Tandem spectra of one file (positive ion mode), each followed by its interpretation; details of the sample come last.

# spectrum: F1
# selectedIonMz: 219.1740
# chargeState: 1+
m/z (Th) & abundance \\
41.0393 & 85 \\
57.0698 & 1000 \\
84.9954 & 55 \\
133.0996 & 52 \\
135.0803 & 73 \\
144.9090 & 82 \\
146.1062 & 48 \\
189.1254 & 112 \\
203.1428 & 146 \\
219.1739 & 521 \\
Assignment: The ion is C15H23O+. (p = 1.00).
Peak assignments: 219.1739: C15H23O+ (precursor); 203.1428: C14H19O+ (CH4 lost); 135.0803: C9H11O+ (C6H12 lost); 57.0698: C4H9+ (C11H14O lost); 41.0393: C3H5+ (C12H18O lost)
Candidates for C15H22O [M+H]+, with the chance of each: C=C1C=C(C(C)(C)C)C(=O)C(C(C)(C)C)=C1 (0.17); 3,5-Di-tert-butylbenzaldehyde, CC(C)(C)c1cc(C=O)cc(C(C)(C)C)c1 (0.05); other (0.78)

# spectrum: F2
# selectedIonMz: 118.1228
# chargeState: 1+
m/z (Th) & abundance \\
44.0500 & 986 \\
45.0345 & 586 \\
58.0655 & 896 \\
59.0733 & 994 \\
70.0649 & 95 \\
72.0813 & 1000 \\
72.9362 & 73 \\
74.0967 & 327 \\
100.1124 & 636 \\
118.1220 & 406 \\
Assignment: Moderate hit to N,N-Diethylethanolamine, CCN(CC)CCO; C6H15NO as [M+H]+. The formula is firmer than the structure. Class: Organic nitrogen compounds / Organonitrogen compounds. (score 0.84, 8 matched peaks).
Peak assignments: 118.1220: C6H16NO+ (precursor); 100.1124: C6H14N+ (H2O lost); 74.0967: C4H12N+ (C2H4O lost); 72.0813: C4H10N+ (C2H6O lost); 70.0649: C4H8N+ (C2H8O lost); 58.0655: C3H8N+ (C3H8O lost); 44.0500: C2H6N+ (C4H10O lost)

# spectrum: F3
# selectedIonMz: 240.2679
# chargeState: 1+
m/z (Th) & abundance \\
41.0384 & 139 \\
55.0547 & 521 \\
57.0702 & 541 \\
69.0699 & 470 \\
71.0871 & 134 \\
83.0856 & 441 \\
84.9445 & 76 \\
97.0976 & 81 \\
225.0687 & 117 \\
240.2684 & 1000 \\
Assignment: The ion is C16H34N+. (p = 1.00).
Peak assignments: 240.2684: C16H34N+ (precursor); 83.0856: C6H11+ (C10H23N lost); 69.0699: C5H9+ (C11H25N lost); 57.0702: C4H9+ (C12H25N lost); 55.0547: C4H7+ (C12H27N lost); 41.0384: C3H5+ (C13H29N lost)

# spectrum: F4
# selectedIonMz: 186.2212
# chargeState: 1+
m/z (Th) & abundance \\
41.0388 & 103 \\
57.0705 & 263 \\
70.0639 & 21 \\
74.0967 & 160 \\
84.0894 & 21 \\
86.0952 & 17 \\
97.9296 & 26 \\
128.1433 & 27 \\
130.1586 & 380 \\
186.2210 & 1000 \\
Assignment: The ion is C12H28N+. Class: Organonitrogen compounds. (p = 1.00).
Peak assignments: 186.2210: C12H28N+ (precursor); 130.1586: C8H20N+ (C4H8 lost); 128.1433: C8H18N+ (C4H10 lost); 86.0952: C5H12N+ (C7H16 lost); 74.0967: C4H12N+ (C8H16 lost); 57.0705: C4H9+ (C8H19N lost); 41.0388: C3H5+ (C9H23N lost)

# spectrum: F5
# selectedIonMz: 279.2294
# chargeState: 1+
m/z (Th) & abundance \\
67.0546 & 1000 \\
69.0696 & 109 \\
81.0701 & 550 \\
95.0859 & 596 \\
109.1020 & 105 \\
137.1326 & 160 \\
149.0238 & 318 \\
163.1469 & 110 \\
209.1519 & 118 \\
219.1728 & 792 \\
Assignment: The ion is C18H31O2+. Class: Fatty Acyls. (p = 1.00).
Peak assignments: 219.1728: C15H23O+ (C3H8O lost); 209.1519: C13H21O2+ (C5H10 lost); 163.1469: C12H19+ (C6H12O2 lost); 137.1326: C10H17+ (C8H14O2 lost); 95.0859: C7H11+ (C11H20O2 lost); 81.0701: C6H9+ (C12H22O2 lost); 69.0696: C5H9+; 67.0546: C5H7+

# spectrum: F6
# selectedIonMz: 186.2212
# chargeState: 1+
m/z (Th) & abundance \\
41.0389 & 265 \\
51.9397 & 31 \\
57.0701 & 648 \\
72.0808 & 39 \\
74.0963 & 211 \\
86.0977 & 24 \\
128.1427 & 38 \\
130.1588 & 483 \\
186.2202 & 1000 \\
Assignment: The ion is C12H28N+. Class: Organonitrogen compounds. (p = 1.00).
Peak assignments: 186.2202: C12H28N+ (precursor); 130.1588: C8H20N+ (C4H8 lost); 128.1427: C8H18N+ (C4H10 lost); 74.0963: C4H12N+ (C8H16 lost); 72.0808: C4H10N+ (C8H18 lost); 57.0701: C4H9+ (C8H19N lost); 41.0389: C3H5+ (C9H23N lost)

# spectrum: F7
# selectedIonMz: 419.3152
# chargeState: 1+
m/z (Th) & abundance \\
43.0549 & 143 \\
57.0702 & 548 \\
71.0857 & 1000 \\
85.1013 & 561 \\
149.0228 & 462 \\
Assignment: C26H42O4, seen as [M+H]+. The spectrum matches Bis(3,5,5-trimethylhexyl) phthalate, O(CCC(C)CC(C)(C)C)C(=O)c1ccccc1C(=O)OCCC(C)CC(C)(C)C (MSI level 2). Stereochemistry is not determined.
Peak assignments: 149.0228: C8H5O3+; 85.1013: C6H13+; 71.0857: C5H11+; 57.0702: C4H9+; 43.0549: C3H7+

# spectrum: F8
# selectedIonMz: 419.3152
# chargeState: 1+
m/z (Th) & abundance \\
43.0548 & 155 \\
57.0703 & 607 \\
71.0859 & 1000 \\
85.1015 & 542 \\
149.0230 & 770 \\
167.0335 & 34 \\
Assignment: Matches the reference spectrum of Bis(3,5,5-trimethylhexyl) phthalate. Formula C26H42O4, ion [M+H]+, structure CC(C)(C)CC(C)CCOC(=O)c1ccccc1C(=O)OCCC(C)CC(C)(C)C. A positional isomer or stereoisomer could give the same spectrum.
Peak assignments: 167.0335: C8H7O4+; 149.0230: C8H5O3+; 85.1015: C6H13+; 71.0859: C5H11+; 57.0703: C4H9+; 43.0548: C3H7+

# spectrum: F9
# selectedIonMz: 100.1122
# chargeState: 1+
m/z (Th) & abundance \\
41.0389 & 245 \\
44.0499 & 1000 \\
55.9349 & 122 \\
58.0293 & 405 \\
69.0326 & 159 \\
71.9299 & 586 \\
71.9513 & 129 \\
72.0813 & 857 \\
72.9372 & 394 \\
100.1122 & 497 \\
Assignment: C6H14N+; most likely C6H13N as [M+H]+. No structure assigned. (p = 0.96).
Peak assignments: 100.1122: C6H14N+ (precursor); 72.0813: C4H10N+ (C2H4 lost); 44.0499: C2H6N+ (C4H8 lost); 41.0389: C3H5+ (C3H9N lost)
Candidates for C6H13N [M+H]+, with the chance of each: CC1CCCCN1 (0.13); Cyclohexylamine, NC1CCCCC1 (0.06); 2,5-dimethylpyrrolidine, CC1CCC(C)N1 (0.03); other (0.78)

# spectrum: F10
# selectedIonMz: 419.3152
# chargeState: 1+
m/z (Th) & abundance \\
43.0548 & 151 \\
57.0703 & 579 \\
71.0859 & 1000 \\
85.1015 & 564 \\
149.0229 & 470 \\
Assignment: Level 2: Bis(3,5,5-trimethylhexyl) phthalate | C26H42O4 | [M+H]+ | CC(CCOC(=O)c1ccccc1C(=O)OCCC(C)CC(C)(C)C)CC(C)(C)C No standard was run, so an isomer is possible.
Peak assignments: 149.0229: C8H5O3+; 85.1015: C6H13+; 71.0859: C5H11+; 57.0703: C4H9+; 43.0548: C3H7+

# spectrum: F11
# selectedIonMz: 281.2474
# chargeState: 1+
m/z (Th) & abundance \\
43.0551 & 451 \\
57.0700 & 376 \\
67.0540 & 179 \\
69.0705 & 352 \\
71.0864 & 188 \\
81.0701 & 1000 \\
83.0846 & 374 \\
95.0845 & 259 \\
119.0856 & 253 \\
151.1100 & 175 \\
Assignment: Level 4: C18H33O2+.
Peak assignments: 119.0856: C9H11+ (C9H22O2 lost); 95.0845: C7H11+ (C11H22O2 lost); 83.0846: C6H11+ (C12H22O2 lost); 81.0701: C6H9+; 69.0705: C5H9+; 67.0540: C5H7+; 57.0700: C4H9+; 43.0551: C3H7+

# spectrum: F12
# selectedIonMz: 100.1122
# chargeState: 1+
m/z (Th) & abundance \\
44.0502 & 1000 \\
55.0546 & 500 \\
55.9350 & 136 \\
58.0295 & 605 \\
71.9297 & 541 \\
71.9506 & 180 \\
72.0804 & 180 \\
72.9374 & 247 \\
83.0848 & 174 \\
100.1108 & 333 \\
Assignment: C6H14N+; most likely C6H13N as [M+H]+. No structure assigned. (p = 0.96).
Peak assignments: 100.1108: C6H14N+ (precursor); 83.0848: C6H11+ (NH3 lost); 72.0804: C4H10N+ (C2H4 lost); 55.0546: C4H7+ (C2H7N lost); 44.0502: C2H6N+ (C4H8 lost)
Candidates for C6H13N [M+H]+, with the chance of each: CC1CCCCN1 (0.13); Cyclohexylamine, NC1CCCCC1 (0.06); 2,5-dimethylpyrrolidine, CC1CCC(C)N1 (0.03); other (0.78)

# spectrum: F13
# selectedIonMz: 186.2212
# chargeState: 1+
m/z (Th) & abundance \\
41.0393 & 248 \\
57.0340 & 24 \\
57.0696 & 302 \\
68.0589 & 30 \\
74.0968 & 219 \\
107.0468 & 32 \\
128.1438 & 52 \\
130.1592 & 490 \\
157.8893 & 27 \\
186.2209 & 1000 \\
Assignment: The ion is C12H28N+. Class: Organonitrogen compounds. (p = 1.00).
Peak assignments: 186.2209: C12H28N+ (precursor); 130.1592: C8H20N+ (C4H8 lost); 128.1438: C8H18N+ (C4H10 lost); 74.0968: C4H12N+ (C8H16 lost); 57.0696: C4H9+ (C8H19N lost); 41.0393: C3H5+ (C9H23N lost)

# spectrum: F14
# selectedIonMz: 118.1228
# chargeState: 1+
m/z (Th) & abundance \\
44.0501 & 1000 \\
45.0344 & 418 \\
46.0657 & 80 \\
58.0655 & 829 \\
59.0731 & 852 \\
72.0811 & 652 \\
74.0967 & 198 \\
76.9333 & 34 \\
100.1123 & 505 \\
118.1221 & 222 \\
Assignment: [M+H]+ of C6H15NO. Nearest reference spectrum N,N-Diethylethanolamine, CCN(CC)CCO; the fit is partial, so an isomer is as likely. Compound class: Organic nitrogen compounds > Organonitrogen compounds. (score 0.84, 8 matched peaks).
Peak assignments: 118.1221: C6H16NO+ (precursor); 100.1123: C6H14N+ (H2O lost); 74.0967: C4H12N+ (C2H4O lost); 72.0811: C4H10N+ (C2H6O lost); 58.0655: C3H8N+ (C3H8O lost); 46.0657: C2H8N+ (C4H8O lost); 45.0344: C2H5O+ (C4H11N lost); 44.0501: C2H6N+ (C4H10O lost)

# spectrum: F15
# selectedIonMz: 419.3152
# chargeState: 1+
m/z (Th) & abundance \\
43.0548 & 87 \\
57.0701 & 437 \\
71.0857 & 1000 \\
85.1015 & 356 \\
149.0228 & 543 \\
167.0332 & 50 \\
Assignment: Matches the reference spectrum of Bis(3,5,5-trimethylhexyl) phthalate. Formula C26H42O4, ion [M+H]+, structure CC(CCOC(=O)c1ccccc1C(=O)OCCC(C)CC(C)(C)C)CC(C)(C)C. Alternative with the same formula: Maxacalcitol (C=C1C(=CC=C2CCCC3(C)C2CCC3C(C)OCCC(C)(C)O)CC(O)CC1O).
Peak assignments: 167.0332: C8H7O4+; 149.0228: C8H5O3+; 85.1015: C6H13+; 71.0857: C5H11+; 57.0701: C4H9+; 43.0548: C3H7+

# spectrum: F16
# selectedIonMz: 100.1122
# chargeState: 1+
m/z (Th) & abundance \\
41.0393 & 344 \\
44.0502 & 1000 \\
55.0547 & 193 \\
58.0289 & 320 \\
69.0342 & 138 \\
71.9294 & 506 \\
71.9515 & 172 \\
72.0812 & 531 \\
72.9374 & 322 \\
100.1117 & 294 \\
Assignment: C6H14N+; most likely C6H13N as [M+H]+. No structure assigned. (p = 0.96).
Peak assignments: 100.1117: C6H14N+ (precursor); 72.0812: C4H10N+ (C2H4 lost); 55.0547: C4H7+ (C2H7N lost); 44.0502: C2H6N+ (C4H8 lost); 41.0393: C3H5+ (C3H9N lost)
Candidates for C6H13N [M+H]+, with the chance of each: CC1CCCCN1 (0.13); Cyclohexylamine, NC1CCCCC1 (0.06); 2,5-dimethylpyrrolidine, CC1CCC(C)N1 (0.03); other (0.78)

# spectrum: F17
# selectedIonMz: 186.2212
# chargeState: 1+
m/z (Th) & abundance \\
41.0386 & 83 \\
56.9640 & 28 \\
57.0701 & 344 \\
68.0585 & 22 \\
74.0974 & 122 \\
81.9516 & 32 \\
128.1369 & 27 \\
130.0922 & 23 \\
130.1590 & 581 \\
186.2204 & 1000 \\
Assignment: The ion is C12H28N+. Class: Organonitrogen compounds. (p = 1.00).
Peak assignments: 186.2204: C12H28N+ (precursor); 130.1590: C8H20N+ (C4H8 lost); 57.0701: C4H9+ (C8H19N lost); 41.0386: C3H5+ (C9H23N lost)

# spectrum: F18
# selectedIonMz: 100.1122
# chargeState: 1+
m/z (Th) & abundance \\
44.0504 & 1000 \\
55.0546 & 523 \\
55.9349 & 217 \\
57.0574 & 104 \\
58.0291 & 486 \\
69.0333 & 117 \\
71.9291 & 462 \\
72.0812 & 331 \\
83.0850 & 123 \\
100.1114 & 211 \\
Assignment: C6H14N+; most likely C6H13N as [M+H]+. No structure assigned. (p = 0.96).
Peak assignments: 100.1114: C6H14N+ (precursor); 83.0850: C6H11+ (NH3 lost); 72.0812: C4H10N+ (C2H4 lost); 55.0546: C4H7+ (C2H7N lost); 44.0504: C2H6N+ (C4H8 lost)
Candidates for C6H13N [M+H]+, with the chance of each: CC1CCCCN1 (0.13); Cyclohexylamine, NC1CCCCC1 (0.06); 2,5-dimethylpyrrolidine, CC1CCC(C)N1 (0.03); other (0.78)

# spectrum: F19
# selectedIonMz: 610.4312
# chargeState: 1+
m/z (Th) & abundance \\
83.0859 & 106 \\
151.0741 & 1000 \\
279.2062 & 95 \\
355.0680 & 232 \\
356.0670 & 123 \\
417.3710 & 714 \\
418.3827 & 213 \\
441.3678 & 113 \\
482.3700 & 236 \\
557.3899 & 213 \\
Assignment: The ion is C34H60NO8+. Class: Prenol lipids. (p = 0.96).
Peak assignments: 557.3899: C30H55NO8+•; 482.3700: C24H52NO8+ (C10H8 lost); 417.3710: C28H49O2+ (C6H11NO6 lost); 151.0741: C9H11O2+; 83.0859: C6H11+

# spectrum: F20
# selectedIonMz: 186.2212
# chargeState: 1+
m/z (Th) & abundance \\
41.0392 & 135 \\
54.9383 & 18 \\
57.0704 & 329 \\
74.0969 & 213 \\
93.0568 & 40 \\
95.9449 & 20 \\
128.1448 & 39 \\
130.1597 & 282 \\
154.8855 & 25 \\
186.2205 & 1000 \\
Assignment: The ion is C12H28N+. Class: Organonitrogen compounds. (p = 1.00).
Peak assignments: 186.2205: C12H28N+ (precursor); 130.1597: C8H20N+ (C4H8 lost); 74.0969: C4H12N+ (C8H16 lost); 57.0704: C4H9+ (C8H19N lost); 41.0392: C3H5+ (C9H23N lost)

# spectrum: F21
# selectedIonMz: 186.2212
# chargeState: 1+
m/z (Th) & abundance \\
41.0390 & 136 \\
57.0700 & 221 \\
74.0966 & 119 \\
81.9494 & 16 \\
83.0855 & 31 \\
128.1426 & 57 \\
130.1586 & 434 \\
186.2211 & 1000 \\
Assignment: [M+H]+, C12H27N, CCCCN(CCCC)CCCC, Tributylamine [level 2]. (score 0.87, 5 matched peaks).
Peak assignments: 186.2211: C12H28N+ (precursor); 130.1586: C8H20N+ (C4H8 lost); 128.1426: C8H18N+ (C4H10 lost); 74.0966: C4H12N+ (C8H16 lost); 57.0700: C4H9+ (C8H19N lost)

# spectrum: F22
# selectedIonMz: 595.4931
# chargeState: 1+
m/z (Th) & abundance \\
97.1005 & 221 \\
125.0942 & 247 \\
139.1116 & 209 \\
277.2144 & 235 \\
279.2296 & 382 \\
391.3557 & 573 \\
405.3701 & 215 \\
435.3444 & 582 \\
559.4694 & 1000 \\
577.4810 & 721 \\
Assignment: The ion is C36H67O6+. (p = 0.95).
Peak assignments: 577.4810: C36H65O5+ (H2O lost); 559.4694: C36H63O4+ (2 H2O lost); 435.3444: C27H47O4+ (C9H20O2 lost); 405.3701: C27H49O2+ (C9H18O4 lost); 391.3557: C26H47O2+; 279.2296: C18H31O2+; 277.2144: C18H29O2+; 139.1116: C9H15O+; 97.1005: C7H13+

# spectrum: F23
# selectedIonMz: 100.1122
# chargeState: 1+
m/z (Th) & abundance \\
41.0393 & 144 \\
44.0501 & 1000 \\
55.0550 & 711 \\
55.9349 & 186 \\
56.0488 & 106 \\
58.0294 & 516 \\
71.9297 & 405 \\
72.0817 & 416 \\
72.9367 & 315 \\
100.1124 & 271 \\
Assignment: C6H14N+; most likely C6H13N as [M+H]+. No structure assigned. (p = 0.97).
Peak assignments: 100.1124: C6H14N+ (precursor); 56.0488: C3H6N+ (C3H8 lost); 55.0550: C4H7+ (C2H7N lost); 44.0501: C2H6N+ (C4H8 lost); 41.0393: C3H5+ (C3H9N lost)
Candidates for C6H13N [M+H]+, with the chance of each: CC1CCCCN1 (0.13); Cyclohexylamine, NC1CCCCC1 (0.06); 2,5-dimethylpyrrolidine, CC1CCC(C)N1 (0.03); other (0.78)

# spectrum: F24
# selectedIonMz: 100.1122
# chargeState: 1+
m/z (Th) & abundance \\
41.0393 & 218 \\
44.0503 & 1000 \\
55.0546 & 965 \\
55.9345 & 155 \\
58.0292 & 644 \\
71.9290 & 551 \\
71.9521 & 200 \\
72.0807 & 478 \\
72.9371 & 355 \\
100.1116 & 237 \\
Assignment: C6H14N+; most likely C6H13N as [M+H]+. No structure assigned. (p = 0.96).
Peak assignments: 100.1116: C6H14N+ (precursor); 72.0807: C4H10N+ (C2H4 lost); 55.0546: C4H7+ (C2H7N lost); 44.0503: C2H6N+ (C4H8 lost); 41.0393: C3H5+ (C3H9N lost)
Candidates for C6H13N [M+H]+, with the chance of each: CC1CCCCN1 (0.23); 4-Methylpiperidine, CC1CCNCC1 (0.06); Hexamethyleneimine, C1CCCNCC1 (0.05); Cyclohexylamine, NC1CCCCC1 (0.05); other (0.61)

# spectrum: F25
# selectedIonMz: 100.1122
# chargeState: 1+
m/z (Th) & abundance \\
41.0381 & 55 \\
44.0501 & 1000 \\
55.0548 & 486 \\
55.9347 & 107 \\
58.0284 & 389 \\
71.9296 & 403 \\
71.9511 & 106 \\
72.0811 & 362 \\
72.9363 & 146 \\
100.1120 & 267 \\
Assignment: C6H14N+; most likely C6H13N as [M+H]+. No structure assigned. (p = 0.96).
Peak assignments: 100.1120: C6H14N+ (precursor); 72.0811: C4H10N+ (C2H4 lost); 55.0548: C4H7+ (C2H7N lost); 44.0501: C2H6N+ (C4H8 lost); 41.0381: C3H5+ (C3H9N lost)
Candidates for C6H13N [M+H]+, with the chance of each: CC1CCCCN1 (0.13); Cyclohexylamine, NC1CCCCC1 (0.06); 2,5-dimethylpyrrolidine, CC1CCC(C)N1 (0.03); other (0.78)

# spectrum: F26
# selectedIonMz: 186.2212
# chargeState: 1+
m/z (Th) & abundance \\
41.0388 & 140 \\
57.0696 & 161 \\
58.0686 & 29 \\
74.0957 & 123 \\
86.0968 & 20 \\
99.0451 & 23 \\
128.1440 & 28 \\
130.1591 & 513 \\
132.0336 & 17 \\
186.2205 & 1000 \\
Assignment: The ion is C12H28N+. Class: Organonitrogen compounds. (p = 1.00).
Peak assignments: 186.2205: C12H28N+ (precursor); 130.1591: C8H20N+ (C4H8 lost); 128.1440: C8H18N+ (C4H10 lost); 74.0957: C4H12N+ (C8H16 lost); 57.0696: C4H9+ (C8H19N lost); 41.0388: C3H5+ (C9H23N lost)

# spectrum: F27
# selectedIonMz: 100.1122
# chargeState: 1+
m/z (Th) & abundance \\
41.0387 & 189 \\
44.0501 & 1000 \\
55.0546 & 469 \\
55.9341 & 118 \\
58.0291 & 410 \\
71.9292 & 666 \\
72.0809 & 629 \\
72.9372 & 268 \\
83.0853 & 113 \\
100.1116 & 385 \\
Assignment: C6H14N+; most likely C6H13N as [M+H]+. No structure assigned. (p = 0.96).
Peak assignments: 100.1116: C6H14N+ (precursor); 83.0853: C6H11+ (NH3 lost); 72.0809: C4H10N+ (C2H4 lost); 55.0546: C4H7+ (C2H7N lost); 44.0501: C2H6N+ (C4H8 lost); 41.0387: C3H5+ (C3H9N lost)
Candidates for C6H13N [M+H]+, with the chance of each: CC1CCCCN1 (0.23); 4-Methylpiperidine, CC1CCNCC1 (0.06); Hexamethyleneimine, C1CCCNCC1 (0.05); Cyclohexylamine, NC1CCCCC1 (0.05); other (0.61)

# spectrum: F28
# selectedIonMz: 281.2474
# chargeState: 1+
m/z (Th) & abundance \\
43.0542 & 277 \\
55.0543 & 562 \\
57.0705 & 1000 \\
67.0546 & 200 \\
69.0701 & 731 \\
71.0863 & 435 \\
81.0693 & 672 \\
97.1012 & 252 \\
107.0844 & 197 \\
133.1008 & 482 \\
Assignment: Precursor ion composition C18H33O2+; no structure assigned.
Peak assignments: 133.1008: C10H13+ (C8H20O2 lost); 107.0844: C8H11+ (C10H22O2 lost); 97.1012: C7H13+ (C11H20O2 lost); 81.0693: C6H9+; 71.0863: C5H11+; 69.0701: C5H9+; 67.0546: C5H7+; 57.0705: C4H9+; 55.0543: C4H7+; 43.0542: C3H7+

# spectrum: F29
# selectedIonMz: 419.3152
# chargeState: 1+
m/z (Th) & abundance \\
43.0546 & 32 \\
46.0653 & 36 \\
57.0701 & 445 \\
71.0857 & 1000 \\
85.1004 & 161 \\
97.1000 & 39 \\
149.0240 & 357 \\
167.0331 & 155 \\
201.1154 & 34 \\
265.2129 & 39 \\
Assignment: Level 4: C26H42O4 | [M+H]+.
Peak assignments: 167.0331: C8H7O4+; 149.0240: C8H5O3+; 85.1004: C6H13+; 71.0857: C5H11+; 57.0701: C4H9+

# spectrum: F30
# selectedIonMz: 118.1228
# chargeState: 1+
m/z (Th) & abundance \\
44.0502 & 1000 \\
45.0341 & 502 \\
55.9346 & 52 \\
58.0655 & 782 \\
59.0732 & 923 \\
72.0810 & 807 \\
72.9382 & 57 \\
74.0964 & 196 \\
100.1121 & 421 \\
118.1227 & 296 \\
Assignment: Level 3: C6H15NO | [M+H]+ | N,N-Diethylethanolamine or isomer | OCCN(CC)CC. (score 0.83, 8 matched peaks).
Peak assignments: 118.1227: C6H16NO+ (precursor); 100.1121: C6H14N+ (H2O lost); 74.0964: C4H12N+ (C2H4O lost); 72.0810: C4H10N+ (C2H6O lost); 58.0655: C3H8N+ (C3H8O lost); 45.0341: C2H5O+ (C4H11N lost); 44.0502: C2H6N+ (C4H10O lost)

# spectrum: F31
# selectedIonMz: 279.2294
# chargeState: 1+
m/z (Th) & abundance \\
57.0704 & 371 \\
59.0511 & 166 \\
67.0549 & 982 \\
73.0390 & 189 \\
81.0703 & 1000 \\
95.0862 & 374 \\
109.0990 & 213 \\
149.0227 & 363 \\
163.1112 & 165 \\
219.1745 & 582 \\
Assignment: The ion is C18H31O2+. Class: Fatty Acyls. (p = 1.00).
Peak assignments: 219.1745: C15H23O+ (C3H8O lost); 163.1112: C11H15O+ (C7H16O lost); 95.0862: C7H11+ (C11H20O2 lost); 81.0703: C6H9+ (C12H22O2 lost); 67.0549: C5H7+; 57.0704: C4H9+

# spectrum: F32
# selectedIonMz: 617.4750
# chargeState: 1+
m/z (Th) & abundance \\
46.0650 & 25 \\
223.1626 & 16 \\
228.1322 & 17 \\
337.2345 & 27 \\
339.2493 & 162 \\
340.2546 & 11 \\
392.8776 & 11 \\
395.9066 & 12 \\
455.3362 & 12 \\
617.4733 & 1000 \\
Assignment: Unknown.

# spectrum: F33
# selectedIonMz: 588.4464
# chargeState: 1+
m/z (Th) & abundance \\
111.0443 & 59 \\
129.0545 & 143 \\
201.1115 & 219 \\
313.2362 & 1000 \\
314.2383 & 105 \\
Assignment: C32H62NO8+; most likely C32H58O8 as [M+NH4]+. No structure assigned. (p = 0.96).
Peak assignments: 313.2362: C18H33O4+; 201.1115: C10H17O4+; 129.0545: C6H9O3+; 111.0443: C6H7O2+

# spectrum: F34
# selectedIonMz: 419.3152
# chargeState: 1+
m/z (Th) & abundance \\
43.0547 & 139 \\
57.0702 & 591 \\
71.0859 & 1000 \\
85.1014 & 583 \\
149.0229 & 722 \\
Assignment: Level 2: Bis(3,5,5-trimethylhexyl) phthalate | C26H42O4 | [M+H]+ | CC(CCOC(=O)c1ccccc1C(=O)OCCC(C)CC(C)(C)C)CC(C)(C)C Could also be Maxacalcitol (C=C1C(=CC=C2CCCC3(C)C2CCC3C(C)OCCC(C)(C)O)CC(O)CC1O).
Peak assignments: 149.0229: C8H5O3+; 85.1014: C6H13+; 71.0859: C5H11+; 57.0702: C4H9+; 43.0547: C3H7+

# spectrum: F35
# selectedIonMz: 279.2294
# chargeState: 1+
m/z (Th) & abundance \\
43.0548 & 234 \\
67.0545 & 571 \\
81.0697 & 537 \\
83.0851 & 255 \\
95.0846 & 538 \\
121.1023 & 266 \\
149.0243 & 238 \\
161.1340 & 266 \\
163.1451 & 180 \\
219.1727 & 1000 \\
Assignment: The ion is C18H31O2+. Class: Fatty Acyls. (p = 1.00).
Peak assignments: 219.1727: C15H23O+ (C3H8O lost); 95.0846: C7H11+ (C11H20O2 lost); 83.0851: C6H11+ (C12H20O2 lost); 81.0697: C6H9+ (C12H22O2 lost); 67.0545: C5H7+; 43.0548: C3H7+

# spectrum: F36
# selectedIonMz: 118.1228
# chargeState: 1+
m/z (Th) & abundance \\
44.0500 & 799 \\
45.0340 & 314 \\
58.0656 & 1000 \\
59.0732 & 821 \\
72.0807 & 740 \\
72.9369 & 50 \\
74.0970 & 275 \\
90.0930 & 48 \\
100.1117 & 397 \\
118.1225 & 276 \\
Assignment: Tentative: N,N-Diethylethanolamine (C6H15NO, [M+H]+), C(O)CN(CC)CC, or a close isomer. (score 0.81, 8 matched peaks).
Peak assignments: 118.1225: C6H16NO+ (precursor); 100.1117: C6H14N+ (H2O lost); 74.0970: C4H12N+ (C2H4O lost); 72.0807: C4H10N+ (C2H6O lost); 58.0656: C3H8N+ (C3H8O lost); 45.0340: C2H5O+ (C4H11N lost); 44.0500: C2H6N+ (C4H10O lost)

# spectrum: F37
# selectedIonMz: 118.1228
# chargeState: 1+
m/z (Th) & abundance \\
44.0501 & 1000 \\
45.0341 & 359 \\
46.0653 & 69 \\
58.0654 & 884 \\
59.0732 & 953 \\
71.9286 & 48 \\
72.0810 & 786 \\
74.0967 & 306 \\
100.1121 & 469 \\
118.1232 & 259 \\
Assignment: Tentative: N,N-Diethylethanolamine (C6H15NO, [M+H]+), CCN(CC)CCO, or a close isomer. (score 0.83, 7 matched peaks).
Peak assignments: 118.1232: C6H16NO+ (precursor); 100.1121: C6H14N+ (H2O lost); 74.0967: C4H12N+ (C2H4O lost); 72.0810: C4H10N+ (C2H6O lost); 58.0654: C3H8N+ (C3H8O lost); 46.0653: C2H8N+ (C4H8O lost); 45.0341: C2H5O+ (C4H11N lost); 44.0501: C2H6N+ (C4H10O lost)

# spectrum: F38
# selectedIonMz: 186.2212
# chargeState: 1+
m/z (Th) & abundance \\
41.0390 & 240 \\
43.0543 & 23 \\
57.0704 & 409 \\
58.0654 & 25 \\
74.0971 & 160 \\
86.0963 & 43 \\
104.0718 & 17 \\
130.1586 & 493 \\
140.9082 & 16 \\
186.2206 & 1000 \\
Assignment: The ion is C12H28N+. (p = 1.00).
Peak assignments: 186.2206: C12H28N+ (precursor); 130.1586: C8H20N+ (C4H8 lost); 86.0963: C5H12N+ (C7H16 lost); 74.0971: C4H12N+ (C8H16 lost); 58.0654: C3H8N+ (C9H20 lost); 57.0704: C4H9+ (C8H19N lost); 43.0543: C3H7+ (C9H21N lost); 41.0390: C3H5+ (C9H23N lost)

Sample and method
Source: Homo sapiens
MS platform: 6545 Q-TOF LC/MS
Dataset: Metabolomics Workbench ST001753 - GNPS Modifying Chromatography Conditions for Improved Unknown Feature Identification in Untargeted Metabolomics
Keywords: GNPS
Repository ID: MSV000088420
